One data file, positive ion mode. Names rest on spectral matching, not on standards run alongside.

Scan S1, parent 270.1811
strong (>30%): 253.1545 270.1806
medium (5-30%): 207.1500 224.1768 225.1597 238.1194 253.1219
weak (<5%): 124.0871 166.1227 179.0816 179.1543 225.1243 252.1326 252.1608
The ion is C13H24N3O3+. (p = 0.99). It comes off at 148 s.
Assigned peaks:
270.1806 = precursor
253.1545 = C13H21N2O3+ (NH3 lost)
225.1597 = C12H21N2O2+ (CH3NO lost)
225.1243 = C11H17N2O3+ (C2H7N lost)
224.1768 = C12H22N3O+ (CH2O2 lost)
207.1500 = C12H19N2O+ (CH5NO2 lost)
179.1543 = C11H19N2+ (C2H5NO3 lost)
166.1227 = C10H16NO+
124.0871 = C6H10N3+

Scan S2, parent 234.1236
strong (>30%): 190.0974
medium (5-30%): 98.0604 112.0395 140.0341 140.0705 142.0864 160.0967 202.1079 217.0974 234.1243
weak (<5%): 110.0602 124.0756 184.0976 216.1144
Best ion formula, uncertain: C12H16N3O2+. (p = 0.88). It comes off at 129 s.
Assigned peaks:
234.1243 = precursor
217.0974 = C12H13N2O2+ (NH3 lost)
190.0974 = C10H12N3O+ (C2H4O lost)
142.0864 = C7H12NO2+ (C5H4N2 lost)
140.0705 = C7H10NO2+ (C5H6N2 lost)
124.0756 = C7H10NO+
112.0395 = C5H6NO2+
110.0602 = C6H8NO+
98.0604 = C5H8NO+

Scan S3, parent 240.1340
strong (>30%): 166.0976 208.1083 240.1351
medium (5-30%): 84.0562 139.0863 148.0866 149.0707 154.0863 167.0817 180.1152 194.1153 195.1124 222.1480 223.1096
Ion C11H18N3O3+, likely [M+H]+ of C11H17N3O3; structure open. (p = 0.83). It comes off at 143 s.
Assigned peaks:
240.1351 = precursor
208.1083 = C10H14N3O2+ (CH4O lost)
195.1124 = C10H15N2O2+ (CH3NO lost)
167.0817 = C8H11N2O2+ (C3H7NO lost)
166.0976 = C8H12N3O+ (C3H6O2 lost)
154.0863 = C8H12NO2+ (C3H6N2O lost)
149.0707 = C8H9N2O+ (C3H9NO2 lost)
148.0866 = C8H10N3+ (C3H8O3 lost)
139.0863 = C7H11N2O+
84.0562 = C3H6N3+

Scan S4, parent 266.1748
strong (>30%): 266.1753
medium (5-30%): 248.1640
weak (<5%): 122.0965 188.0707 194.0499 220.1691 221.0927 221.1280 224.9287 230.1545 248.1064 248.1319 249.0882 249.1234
The ion is C15H24NO3+. (p = 0.99). It comes off at 137 s.
Assigned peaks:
266.1753 = precursor
248.1640 = C15H22NO2+ (H2O lost)
230.1545 = C15H20NO+ (2 H2O lost)
220.1691 = C14H22NO+ (CH2O2 lost)
122.0965 = C8H12N+

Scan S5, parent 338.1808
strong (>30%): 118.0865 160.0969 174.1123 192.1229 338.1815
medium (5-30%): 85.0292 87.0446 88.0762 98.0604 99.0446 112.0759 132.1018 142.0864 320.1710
The ion is C14H28NO8+. (p = 0.99). It comes off at 71 s.
Assigned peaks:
338.1815 = precursor
320.1710 = C14H26NO7+ (H2O lost)
192.1229 = C8H18NO4+
174.1123 = C8H16NO3+
160.0969 = C7H14NO3+
142.0864 = C7H12NO2+
132.1018 = C6H14NO2+
118.0865 = C5H12NO2+
112.0759 = C6H10NO+
99.0446 = C5H7O2+
98.0604 = C5H8NO+
88.0762 = C4H10NO+
87.0446 = C4H7O2+
85.0292 = C4H5O2+

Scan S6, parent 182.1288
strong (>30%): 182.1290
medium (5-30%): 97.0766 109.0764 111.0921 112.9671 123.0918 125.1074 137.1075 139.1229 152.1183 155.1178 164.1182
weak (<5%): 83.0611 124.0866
Ion C9H16N3O+, likely [M+H]+ of C9H15N3O; structure open. (p = 0.78). It comes off at 29 s.
Assigned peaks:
182.1290 = precursor
164.1182 = C9H14N3+ (H2O lost)
155.1178 = C8H15N2O+ (HCN lost)
152.1183 = C8H14N3+ (CH2O lost)
139.1229 = C8H15N2+ (HNCO lost)
137.1075 = C8H13N2+ (CH3NO lost)
125.1074 = C7H13N2+ (C2H3NO lost)
124.0866 = C6H10N3+ (C3H6O lost)
111.0921 = C6H11N2+ (C3H5NO lost)
109.0764 = C6H9N2+ (C3H7NO lost)
97.0766 = C5H9N2+ (C4H7NO lost)
83.0611 = C4H7N2+ (C5H9NO lost)

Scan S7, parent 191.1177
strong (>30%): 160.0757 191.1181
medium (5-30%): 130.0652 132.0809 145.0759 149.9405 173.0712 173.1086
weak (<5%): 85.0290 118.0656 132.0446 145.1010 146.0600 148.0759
Formula C11H14N2O, ion [M+H]+. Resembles alline (CN1CCC2(O)c3ccccc3NC12) but not peak for peak; possibly an isomer. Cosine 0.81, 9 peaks. It comes off at 138 s.
Assigned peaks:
191.1181 = precursor
160.0757 = C10H10NO+ (CH5N lost)
148.0759 = C9H10NO+ (C2H5N lost)
132.0809 = C9H10N+ (C2H5NO lost)
132.0446 = C8H6NO+ (C3H9N lost)
130.0652 = C9H8N+ (C2H7NO lost)
118.0656 = C8H8N+ (C3H7NO lost)

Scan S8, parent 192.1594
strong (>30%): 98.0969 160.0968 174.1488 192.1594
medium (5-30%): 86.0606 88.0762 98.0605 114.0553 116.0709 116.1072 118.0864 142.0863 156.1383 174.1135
Ion C9H22NO3+, likely [M+H]+ of C9H21NO3; structure open. (p = 0.96). It comes off at 70 s.
Assigned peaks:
192.1594 = precursor
174.1488 = C9H20NO2+ (H2O lost)
156.1383 = C9H18NO+ (2 H2O lost)
118.0864 = C5H12NO2+ (C4H10O lost)
116.1072 = C6H14NO+ (C3H8O2 lost)
98.0969 = C6H12N+ (C3H10O3 lost)
98.0605 = C5H8NO+ (C4H14O2 lost)
88.0762 = C4H10NO+
86.0606 = C4H8NO+
Ranked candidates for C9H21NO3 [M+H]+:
0.13 Triisopropanolamine, CC(O)CN(CC(C)O)CC(C)O
0.87 none of these

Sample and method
Source given for the study: environmental samples
MS platform: Q Exactive
Study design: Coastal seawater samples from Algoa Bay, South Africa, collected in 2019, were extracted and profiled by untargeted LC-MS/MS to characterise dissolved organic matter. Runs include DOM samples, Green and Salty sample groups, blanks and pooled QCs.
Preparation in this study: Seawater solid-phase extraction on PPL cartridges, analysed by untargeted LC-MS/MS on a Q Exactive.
Sample: material: coastal sea water DOM; extract: PPL solid-phase extraction
Dataset: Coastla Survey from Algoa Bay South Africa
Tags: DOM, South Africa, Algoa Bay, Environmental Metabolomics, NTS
